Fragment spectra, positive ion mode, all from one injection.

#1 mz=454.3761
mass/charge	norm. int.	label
71.0887	1.0
89.0599	7.7	C4H9O2+
100.1134	8.1
133.0866	11.2	C6H13O3+
177.1127	5.7	C8H17O4+
195.1217	1.5
221.1196	2.4
239.1497	1.9	C10H23O6+
243.2346	1.8
256.2991	8.2	C17H38N+ loss of C6H14O7
283.1743	47.8	C12H27O7+ loss of C11H25N
287.1658	1.1
313.2731	4.0
334.1886	1.4
350.2143	1.0
401.3137	2.3
401.3340	1.1
418.3658	1.1
437.2346	1.6
437.3459	36.0	C23H49O7+ loss of NH3
454.3728	100.0	C23H52NO7+ precursor
-> C23H52NO7+; most likely C23H48O7 as [M+NH4]+. No structure assigned. RT 1.4 min.
Ranked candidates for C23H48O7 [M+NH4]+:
  0.39 CCCCCCCCCCCOCCOCCOCCOCCOCCOCCO
  0.03 CCCCCCCCCC(C)OCCOCCOCCOCCOCCOCCO (in silico)
  0.58 not listed

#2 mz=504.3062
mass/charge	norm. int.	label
88.1127	0.8
93.0700	0.8
102.1291	2.1
119.0855	1.5	C9H11+
131.0872	0.9
173.0203	0.8
184.0746	0.8
271.2503	1.1
289.2538	1.3
332.2979	3.9
363.2883	33.2	C23H39O3+ loss of C2H8NO4P
445.1882	1.3
445.2739	6.0	C23H42O6P+ loss of C2H5NO
486.2957	15.9
504.3082	100.0	C25H47NO7P+ precursor
-> lysophosphatidylethanolamine; LPE 20:3; C25H46NO7P; [M+H]+. RT 1.6 min.

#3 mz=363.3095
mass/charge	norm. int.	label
84.0826	2.4
89.0602	17.4
133.0862	32.3
151.0938	14.7
195.1238	100.0	C8H19O5+ loss of C12H24
213.1265	10.0
220.1720	7.6
238.1664	5.3
242.9494	5.3
251.0500	37.5
303.2201	44.7
304.2191	8.9
305.2194	9.0
363.3099	83.3	C20H43O5+ precursor
-> C20H43O5+; most likely C20H42O5 as [M+H]+. No structure assigned. RT 1.8 min.
Ranked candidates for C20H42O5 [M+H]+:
  0.48 3,6,9,12-Tetraoxatetracosan-1-ol, CCCCCCCCCCCCOCCOCCOCCOCCO
  0.52 not listed

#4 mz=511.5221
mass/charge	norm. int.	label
256.2635	100.0	C16H34NO+
511.5198	12.8	C32H67N2O2+ precursor
-> Composition C32H67N2O2+; not identified further. RT 2.4 min.

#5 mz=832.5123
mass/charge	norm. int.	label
361.2740	6.9	C23H37O3+
441.2995	2.6
616.1705	2.4
647.5015	100.0
649.5289	2.1
772.4591	4.1	C43H67NO9P+ loss of C3H8O
774.5662	5.1
832.5097	97.0	C46H75NO10P+ precursor
-> PS 40:8, C46H74NO10P, [M+H]+; phosphatidylserine by its class-specific fragments. Sum composition; the individual chains are not resolved. RT 5.0 min.

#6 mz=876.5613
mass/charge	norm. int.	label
256.2996	12.6	C17H38N+
413.2668	26.6
414.2702	22.0	C18H40NO9+
485.3655	2.7
516.4728	2.4
534.4850	6.4
599.5028	100.0	C39H67O4+
696.5353	4.0
858.5878	6.0
859.5318	14.5	C45H80O13P+ loss of NH3
876.5682	29.1	C45H83NO13P+ precursor
-> Composition C45H83NO13P+; not identified further. RT 5.0 min.

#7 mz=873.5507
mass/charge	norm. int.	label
88.0773	3.2
88.1142	6.4
89.0788	2.3
184.0729	13.3	C9H12O4+•
327.2879	9.9	C20H39O3+
569.3088	2.4
611.5350	3.6
612.5229	2.4
613.5170	100.0	C40H69O4+
756.5336	2.1
756.5546	11.0
758.5355	5.4
760.2360	2.6
778.5289	4.3
786.6136	3.3
807.4985	6.7	C41H76O13P+ loss of C5H6
814.5284	4.4
815.5478	2.7
-> Lipid PI 37:4 (C46H81O13P, [M+H]+); chains and positions are not fixed. RT 5.7 min.

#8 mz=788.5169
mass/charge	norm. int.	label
184.0735	20.9	C5H15NO4P+
361.2799	5.9
599.4982	2.5
603.5369	57.0	C39H71O4+ loss of C6H4NO4P
647.5032	100.0	C43H67O4+ loss of C2H8NO4P
730.5632	4.1
730.5953	11.9
786.0489	2.8
-> Composition C45H75NO8P+; not identified further. RT 5.9 min.

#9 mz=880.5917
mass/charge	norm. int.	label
603.5346	100.0	C39H71O4+
863.5661	14.2	C45H84O13P+ loss of NH3
880.5911	13.9	C45H87NO13P+ precursor
-> C45H87NO13P+; most likely C45H83O13P as [M+NH4]+. No structure assigned. RT 5.9 min.

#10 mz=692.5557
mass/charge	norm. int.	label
124.9989	0.9
184.0730	28.4	C5H15NO4P+
577.5176	18.0	C37H69O4+ loss of CH10NO3P
692.5587	100.0	C38H79NO7P+ precursor
-> [M+H]+ of PC O-30:0, C38H78NO7P (rule-based lipid annotation). Only the total of carbons and double bonds is known. RT 6.3 min.

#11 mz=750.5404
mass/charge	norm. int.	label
184.0739	1.0
266.2848	1.3
279.2684	1.4
361.2742	12.0	C23H37O3+
364.2616	15.6	C18H39NO4P+
387.2902	40.5	C25H39O3+
390.2772	7.8	C20H41NO4P+
484.2850	0.9
510.2990	2.5	C27H45NO6P+
609.5250	23.1	C41H69O3+ loss of C2H8NO4P
732.5322	2.0	C43H75NO6P+ loss of H2O
750.5447	100.0	C43H77NO7P+ precursor
-> C43H77NO7P+; most likely C43H76NO7P as [M+H]+. No structure assigned. RT 6.6 min.

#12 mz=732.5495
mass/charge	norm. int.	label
184.0736	27.5	C5H15NO4P+
591.5338	100.0	C38H71O4+ loss of C2H8NO4P
730.2463	2.6
-> Composition C40H79NO8P+; not identified further. RT 7.0 min.

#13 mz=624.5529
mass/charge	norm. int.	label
245.2387	3.0
263.2313	3.8
264.2744	5.5
265.2701	7.0
266.2785	4.9
311.2544	2.9
325.2679	5.3
325.2861	3.6
327.2883	26.6	C20H39O3+
337.2768	21.4	C24H35N+•
339.2892	17.8	C21H39O3+
588.5886	3.3
589.5189	100.0	C38H69O4+ loss of H2O + NH3
606.6147	26.7
607.6334	7.4
624.5512	61.2	C38H74NO5+ precursor
-> Formula only (level 4): ion C38H74NO5+; adduct uncertain. RT 7.8 min.

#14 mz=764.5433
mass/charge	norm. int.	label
306.2776	2.7
361.2717	3.9
467.3718	5.0	C28H51O5+
491.3711	7.6
493.3845	3.1
575.4890	2.8
575.5073	3.4
577.7087	2.0
579.5334	100.0	C37H71O4+ loss of C3H8NO6P
616.1738	2.3
617.1785	10.1
764.5446	58.5	C40H79NO10P+ precursor
-> phosphatidylserine; PS 34:0; C40H78NO10P; [M+H]+. Only the total of carbons and double bonds is known. RT 8.1 min.

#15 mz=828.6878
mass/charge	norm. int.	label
184.0732	12.1	C9H12O4+•
252.2688	1.6
264.2685	9.3	C18H34N+
618.6178	4.4	C41H80NO2+
630.6166	22.7	C42H80NO2+ loss of C6H14O7
632.6349	3.7	C42H82NO2+ loss of C6H12O7
648.6277	28.0	C42H82NO3+ loss of C6H12O6
666.6335	3.3
810.6808	70.3	C48H92NO8+ loss of H2O
815.6963	2.7
816.6997	2.1
817.7098	1.5
828.6871	100.0	C48H94NO9+ precursor
-> Ion C48H94NO9+; neutral C48H93NO9, RDBE 3; structure open. RT 8.1 min.

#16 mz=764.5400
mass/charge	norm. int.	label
102.1289	2.8
282.2793	6.9	C18H36NO+
385.2748	4.1	C25H37O3+
579.5341	86.6	C37H71O4+ loss of C3H8NO6P
617.1824	11.9
764.5445	100.0	C40H79NO10P+ precursor
-> phosphatidylserine; PS 34:0; C40H78NO10P; [M+H]+. Only the total of carbons and double bonds is known. RT 8.5 min.

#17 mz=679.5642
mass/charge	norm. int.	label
161.1303	2.1
203.1741	3.3
293.2105	19.2	C18H29O3+
311.2226	10.0	C18H31O4+
340.2896	2.5
369.3506	100.0	C27H45+
581.5657	2.1
679.5672	34.5	C45H75O4+ precursor
-> Composition C45H75O4+; not identified further. RT 8.7 min.

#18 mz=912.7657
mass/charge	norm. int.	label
179.1427	1.0	C12H19O+
277.2157	2.7	C18H29O2+
575.4974	1.9
597.4805	1.4
599.5033	12.5	C39H67O4+
601.5180	12.1	C39H69O4+
613.4811	14.6	C39H65O5+
615.4968	40.8	C39H67O5+
617.5127	4.5
877.7253	5.6
895.7336	43.7
912.7585	100.0	C57H102NO7+ precursor
-> [M+NH4]+ of C57H98O7. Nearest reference: TG 54:6;O; the fit is partial. Sum composition; the individual chains are not resolved. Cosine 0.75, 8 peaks. RT 9.1 min.

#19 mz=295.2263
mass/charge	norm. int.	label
55.0568	3.3
67.0563	5.0
71.0884	3.3
79.0542	4.5	C6H7+
81.0337	4.0	C5H5O+
81.0704	5.9	C6H9+
91.0575	3.8
93.0710	5.4
95.0505	3.2
95.0859	3.7
97.0675	2.6
99.0806	5.4	C6H11O+ loss of C12H20O2
107.0869	4.2
109.0984	2.3
119.0846	3.2
121.1023	7.0
123.1159	2.1
133.0988	3.7
135.1176	8.9	C10H15+ loss of C8H16O3
137.0918	2.0
147.0764	2.1
149.1351	4.8
151.1113	11.6	C10H15O+ loss of C8H16O2
161.1316	3.8
179.1429	41.4	C12H19O+ loss of C6H12O2
194.1263	2.1
195.1337	2.1
235.1668	5.4
241.1982	5.3
259.2028	3.4
277.2169	100.0	C18H29O2+ loss of H2O
295.2281	45.6	C18H31O3+ precursor
-> Composition C18H31O3+; not identified further. RT 9.4 min.

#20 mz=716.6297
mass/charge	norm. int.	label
147.1163	2.9
161.1326	3.4
257.2270	2.4
369.3514	100.0	C27H45+
370.3579	5.9
371.3593	4.4
601.5145	10.4
609.2532	3.1
656.6216	2.1
699.6239	3.1
716.6304	46.0	C49H82NO2+ precursor
-> cholesteryl ester; CE 22:5; C49H78O2; [M+NH4]+. RT 10.7 min.

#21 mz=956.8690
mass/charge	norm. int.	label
263.2364	0.6
599.5024	17.1	C39H67O4+
601.5193	2.6	C39H69O4+
627.5340	0.7
629.5522	0.7
633.5793	0.9
655.5627	1.5
657.5803	5.1	C43H77O4+
659.5956	27.5	C43H79O4+
661.6102	2.8	C43H81O4+
857.7302	0.6
921.8270	1.0
939.8328	10.6
956.8611	100.0	C61H114NO6+ precursor
-> C61H114NO6+; most likely C61H110O6 as [M+NH4]+. No structure assigned. Class: Glycerolipids. RT 10.9 min.

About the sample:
Source: Homo sapiens
Treatment: rest
Material: plasma
Clinical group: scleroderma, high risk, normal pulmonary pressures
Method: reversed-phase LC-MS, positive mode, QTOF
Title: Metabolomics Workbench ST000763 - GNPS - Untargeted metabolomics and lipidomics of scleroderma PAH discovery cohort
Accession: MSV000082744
